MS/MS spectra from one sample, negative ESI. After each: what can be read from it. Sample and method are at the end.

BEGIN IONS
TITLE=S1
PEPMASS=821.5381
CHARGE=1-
156.1115 15
194.9472 17
250.8040 14
281.2486 51 C18H33O2-
303.2332 25 C20H31O2-
305.2480 100 C20H33O2-
329.2499 21 C22H33O2-
332.7193 14
531.0087 19
821.5389 20 C46H78O10P- precursor
END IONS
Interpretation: C46H78O10P-; most likely C46H79O10P as [M-H]-. No structure assigned. Likely class: Glycerophospholipids. (p = 1.00).

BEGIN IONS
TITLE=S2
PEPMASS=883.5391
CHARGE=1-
78.9589 13 O3P-
152.9959 15 C3H6O5P-
223.0022 15 C6H8O7P-
241.0129 46 C6H10O8P-
255.2334 51 C16H31O2-
329.2482 22 C22H33O2-
750.7088 15
822.2174 12
883.5381 100 C47H80O13P- precursor
END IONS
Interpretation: phosphatidylinositol; PI 16:0_22:5; C47H81O13P; [M-H]-.

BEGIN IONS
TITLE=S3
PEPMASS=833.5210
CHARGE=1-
78.9588 16 O3P-
140.0160 13
152.9955 20 C3H6O5P-
223.0011 14 C6H8O7P-
241.0120 67 C6H10O8P-
253.2175 78 C16H29O2-
281.2480 97 C18H33O2-
417.2426 18
698.4559 14 C38H67O9P-•
833.5228 100 C43H78O13P- precursor
END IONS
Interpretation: Head-group and chain ions give phosphatidylinositol: PI 16:1_18:1, C43H79O13P, [M-H]-.

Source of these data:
Source: Homo sapiens
Acquired on: Thermo Q Exactive Orbitrap
Study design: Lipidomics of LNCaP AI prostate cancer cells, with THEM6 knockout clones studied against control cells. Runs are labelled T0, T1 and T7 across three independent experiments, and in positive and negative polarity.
Material: LNCaP AI cells
Strain: LNCaP AI
Method: negative polarity, reversed-phase C18
Extract: butanol-methanol (1:1)
Sample: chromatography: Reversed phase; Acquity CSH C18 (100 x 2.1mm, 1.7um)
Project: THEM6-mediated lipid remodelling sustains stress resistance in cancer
